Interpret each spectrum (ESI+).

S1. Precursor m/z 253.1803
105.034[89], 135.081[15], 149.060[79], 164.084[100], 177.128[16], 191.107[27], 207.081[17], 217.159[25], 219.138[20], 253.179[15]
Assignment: Likely formula C15H24O3 ([M+H]+, ion C15H25O3+). Estimated probability 0.95. It comes off at 7.8 min.
Annotated peaks: 253.179 precursor; 219.138 C14H19O2+ (loss of CH6O); 217.159 C15H21O+ (loss of 2 H2O); 191.107 C12H15O2+ (loss of C3H10O); 177.128 C12H17O+ (loss of C3H8O2); 164.084 C10H12O2+•; 135.081 C9H11O+; 105.034 C7H5O+

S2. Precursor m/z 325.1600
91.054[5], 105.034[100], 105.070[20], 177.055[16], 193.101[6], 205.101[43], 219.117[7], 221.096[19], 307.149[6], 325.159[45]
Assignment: Ion formula C24H21O+; adduct and structure open. Estimated probability 0.95. It comes off at 10.8 min.
Annotated peaks: 325.159 precursor; 307.149 C24H19+ (loss of H2O); 221.096 C16H13O+; 219.117 C17H15+; 205.101 C16H13+; 193.101 C15H13+; 105.070 C8H9+; 105.034 C7H5O+; 91.054 C7H7+

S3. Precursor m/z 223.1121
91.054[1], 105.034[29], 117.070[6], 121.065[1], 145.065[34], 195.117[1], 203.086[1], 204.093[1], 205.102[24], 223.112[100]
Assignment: Ion formula C16H15O+; adduct and structure open. Estimated probability 1.00. It comes off at 10.9 min.
Annotated peaks: 223.112 precursor; 205.102 C16H13+ (loss of H2O); 145.065 C10H9O+ (loss of C6H6); 117.070 C9H9+; 105.034 C7H5O+; 91.054 C7H7+

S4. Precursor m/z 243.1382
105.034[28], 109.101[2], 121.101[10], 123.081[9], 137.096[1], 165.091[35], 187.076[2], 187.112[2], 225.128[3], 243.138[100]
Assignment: Ion formula C16H19O2+; adduct and structure open. Estimated probability 1.00. It comes off at 11.9 min.
Annotated peaks: 243.138 precursor; 225.128 C16H17O+ (loss of H2O); 187.112 C13H15O+ (loss of C3H4O); 187.076 C12H11O2+ (loss of C4H8); 165.091 C10H13O2+ (loss of C6H6); 123.081 C8H11O+; 121.101 C9H13+; 109.101 C8H13+; 105.034 C7H5O+

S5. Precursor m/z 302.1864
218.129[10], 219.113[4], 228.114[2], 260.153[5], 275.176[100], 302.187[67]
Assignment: Likely formula C17H23N3O2 ([M+H]+, ion C17H24N3O2+). Estimated probability 0.95. It comes off at 8.3 min.
Annotated peaks: 302.187 precursor; 275.176 C16H23N2O2+ (loss of HCN); 219.113 C12H15N2O2+ (loss of C5H9N); 218.129 C12H16N3O+ (loss of C5H8O)

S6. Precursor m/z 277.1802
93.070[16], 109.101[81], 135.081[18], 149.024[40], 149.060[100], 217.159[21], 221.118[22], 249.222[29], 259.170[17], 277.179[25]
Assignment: Likely formula C17H24O3 ([M+H]+, ion C17H25O3+). Estimated probability 0.98. It comes off at 9.6 min.
Annotated peaks: 277.179 precursor; 259.170 C17H23O2+ (loss of H2O); 221.118 C13H17O3+ (loss of C4H8); 217.159 C15H21O+ (loss of C2H4O2); 149.060 C9H9O2+; 149.024 C8H5O3+; 135.081 C9H11O+; 109.101 C8H13+; 93.070 C7H9+

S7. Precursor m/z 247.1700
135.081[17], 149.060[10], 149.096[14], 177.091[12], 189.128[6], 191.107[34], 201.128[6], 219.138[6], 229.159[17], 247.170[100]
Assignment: Ion formula C16H23O2+; adduct and structure open. Estimated probability 1.00. It comes off at 10.8 min.
Annotated peaks: 247.170 precursor; 229.159 C16H21O+ (loss of H2O); 219.138 C14H19O2+ (loss of C2H4); 201.128 C14H17O+ (loss of C2H6O); 191.107 C12H15O2+ (loss of C4H8); 189.128 C13H17O+ (loss of C3H6O); 177.091 C11H13O2+ (loss of C5H10); 149.096 C10H13O+ (loss of C6H10O); 149.060 C9H9O2+ (loss of C7H14); 135.081 C9H11O+

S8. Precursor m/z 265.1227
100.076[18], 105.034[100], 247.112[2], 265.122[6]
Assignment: Ion formula C18H17O2+; adduct and structure open. Estimated probability 1.00. It comes off at 8.0 min.
Annotated peaks: 265.122 precursor; 105.034 C7H5O+

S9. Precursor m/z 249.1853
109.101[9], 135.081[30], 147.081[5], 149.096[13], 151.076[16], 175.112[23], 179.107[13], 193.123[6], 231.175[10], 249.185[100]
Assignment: Ion formula C16H25O2+; adduct and structure open. Estimated probability 1.00. It comes off at 10.7 min.
Annotated peaks: 249.185 precursor; 231.175 C16H23O+ (loss of H2O); 193.123 C12H17O2+ (loss of C4H8); 179.107 C11H15O2+ (loss of C5H10); 175.112 C12H15O+ (loss of C4H10O); 151.076 C9H11O2+ (loss of C7H14); 149.096 C10H13O+; 147.081 C10H11O+; 135.081 C9H11O+; 109.101 C8H13+

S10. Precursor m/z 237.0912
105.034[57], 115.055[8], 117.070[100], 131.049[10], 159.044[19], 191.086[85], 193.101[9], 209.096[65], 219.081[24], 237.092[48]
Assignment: Ion formula probably C16H13O2+. Estimated probability 0.66. It comes off at 7.7 min.
Annotated peaks: 237.092 precursor; 219.081 C16H11O+ (loss of H2O); 209.096 C15H13O+ (loss of CO); 193.101 C15H13+ (loss of CO2); 191.086 C15H11+ (loss of CH2O2); 159.044 C10H7O2+ (loss of C6H6); 131.049 C9H7O+; 117.070 C9H9+; 115.055 C9H7+; 105.034 C7H5O+

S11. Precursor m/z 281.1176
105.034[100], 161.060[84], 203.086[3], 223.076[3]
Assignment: Ion formula C18H17O3+; adduct and structure open. Estimated probability 1.00. It comes off at 11.3 min.
Annotated peaks: 161.060 C10H9O2+; 105.034 C7H5O+

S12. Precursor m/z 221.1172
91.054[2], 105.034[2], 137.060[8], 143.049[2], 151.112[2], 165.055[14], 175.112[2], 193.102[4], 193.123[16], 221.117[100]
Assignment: Ion formula C13H17O3+; adduct and structure open. Estimated probability 0.99. It comes off at 11.7 min.
Annotated peaks: 221.117 precursor; 193.123 C12H17O2+ (loss of CO); 175.112 C12H15O+ (loss of CH2O2); 165.055 C9H9O3+ (loss of C4H8); 151.112 C10H15O+ (loss of C3H2O2); 143.049 C10H7O+ (loss of C3H10O2); 137.060 C8H9O2+ (loss of C5H8O); 105.034 C7H5O+; 91.054 C7H7+

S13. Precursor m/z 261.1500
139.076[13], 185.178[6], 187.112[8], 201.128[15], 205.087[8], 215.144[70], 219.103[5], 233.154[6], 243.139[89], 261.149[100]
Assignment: Level 3: related to the [M+H-H2O]+ ion of parthenolide, C=C1C(=O)OC2C1CCC(C)=CCCC1(C)OC21, with +CH2O (+30.0106 Da). Ion formula C16H21O3+. The link is tentative. It comes off at 10.9 min.
Annotated peaks: 261.149 precursor; 243.139 C16H19O2+ (loss of H2O); 233.154 C15H21O2+ (loss of CO); 219.103 C13H15O3+ (loss of C3H6); 215.144 C15H19O+ (loss of CH2O2); 205.087 C12H13O3+ (loss of C4H8); 201.128 C14H17O+ (loss of C2H4O2); 187.112 C13H15O+ (loss of C3H6O2)

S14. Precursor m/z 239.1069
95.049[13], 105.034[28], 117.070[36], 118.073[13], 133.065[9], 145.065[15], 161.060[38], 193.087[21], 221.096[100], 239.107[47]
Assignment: Likely formula C16H14O2 ([M+H]+, ion C16H15O2+). Estimated probability 0.97. It comes off at 7.9 min.
Annotated peaks: 239.107 precursor; 221.096 C16H13O+ (loss of H2O); 161.060 C10H9O2+ (loss of C6H6); 145.065 C10H9O+ (loss of C6H6O); 133.065 C9H9O+; 117.070 C9H9+; 105.034 C7H5O+; 95.049 C6H7O+

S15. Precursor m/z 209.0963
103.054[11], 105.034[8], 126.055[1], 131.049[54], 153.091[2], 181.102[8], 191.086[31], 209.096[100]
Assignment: Likely formula C15H12O ([M+H]+, ion C15H13O+). Likely class: Linear 1,3-diarylpropanoids. Estimated probability 0.99. It comes off at 9.7 min.
Candidates for C15H12O [M+H]+, with the chance of each: Chalcone, O=C(C=Cc1ccccc1)c1ccccc1 49%; none of these 51%
Annotated peaks: 209.096 precursor; 191.086 C15H11+ (loss of H2O); 181.102 C14H13+ (loss of CO); 131.049 C9H7O+ (loss of C6H6); 105.034 C7H5O+; 103.054 C8H7+

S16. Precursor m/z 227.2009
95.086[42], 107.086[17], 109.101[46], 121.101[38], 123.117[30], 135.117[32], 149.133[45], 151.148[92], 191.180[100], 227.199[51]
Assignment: Likely formula C14H26O2 ([M+H]+, ion C14H27O2+). Estimated probability 0.99. It comes off at 9.5 min.
Annotated peaks: 227.199 precursor; 191.180 C14H23+ (loss of 2 H2O); 151.148 C11H19+ (loss of C3H8O2); 149.133 C11H17+ (loss of C3H10O2); 123.117 C9H15+; 121.101 C9H13+; 109.101 C8H13+; 107.086 C8H11+; 95.086 C7H11+

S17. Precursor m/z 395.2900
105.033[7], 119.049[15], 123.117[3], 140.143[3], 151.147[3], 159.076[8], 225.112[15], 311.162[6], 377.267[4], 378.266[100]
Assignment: Level 4: C22H38N2O4 | [M+H]+. It comes off at 9.3 min.
Annotated peaks: 378.266 C22H36NO4+ (loss of NH3); 225.112 C12H17O4+; 159.076 C6H11N2O3+; 119.049 C8H7O+; 105.033 C7H5O+

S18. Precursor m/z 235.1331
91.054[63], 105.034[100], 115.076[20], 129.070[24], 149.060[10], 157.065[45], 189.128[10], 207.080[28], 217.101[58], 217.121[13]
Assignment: Likely formula C14H18O3 ([M+H]+, ion C14H19O3+). Estimated probability 0.94. It comes off at 10.6 min.
Candidates for C14H18O3 [M+H]+, with the chance of each: O=C(O)C(O)(c1ccccc1)C1CCCCC1 13%; none of these 87%
Annotated peaks: 189.128 C13H17O+ (loss of CH2O2); 157.065 C11H9O+ (loss of C3H10O2); 149.060 C9H9O2+ (loss of C5H10O); 129.070 C10H9+; 115.076 C6H11O2+; 105.034 C7H5O+; 91.054 C7H7+

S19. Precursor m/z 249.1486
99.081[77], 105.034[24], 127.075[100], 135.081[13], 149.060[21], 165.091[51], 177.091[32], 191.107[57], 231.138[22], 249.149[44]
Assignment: Ion formula C15H21O3+; adduct and structure open. Estimated probability 0.99. It comes off at 8.0 min.
Annotated peaks: 249.149 precursor; 231.138 C15H19O2+ (loss of H2O); 191.107 C12H15O2+ (loss of C3H6O); 177.091 C11H13O2+ (loss of C4H8O); 165.091 C10H13O2+ (loss of C5H8O); 149.060 C9H9O2+; 135.081 C9H11O+; 127.075 C7H11O2+; 105.034 C7H5O+; 99.081 C6H11O+

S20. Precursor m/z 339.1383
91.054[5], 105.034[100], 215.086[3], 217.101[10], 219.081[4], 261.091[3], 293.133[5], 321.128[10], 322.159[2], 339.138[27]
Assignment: Ion formula probably C24H19O2+. Estimated probability 0.79. It comes off at 11.4 min.
Annotated peaks: 339.138 precursor; 321.128 C24H17O+ (loss of H2O); 293.133 C23H17+ (loss of CH2O2); 219.081 C16H11O+; 217.101 C17H13+; 105.034 C7H5O+; 91.054 C7H7+

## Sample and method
Sample origin: Homo sapiens
Mass spectrometer: LTQ Orbitrap Velos
Sample metadata: extract: MPLEx chloroform/methanol, lipid phase; material: primary human airway epithelial cells; treatment: mock infection; time: 36 h; method: lipidomics, positive mode, LC-MS/MS, LTQ Orbitrap Velos
Study: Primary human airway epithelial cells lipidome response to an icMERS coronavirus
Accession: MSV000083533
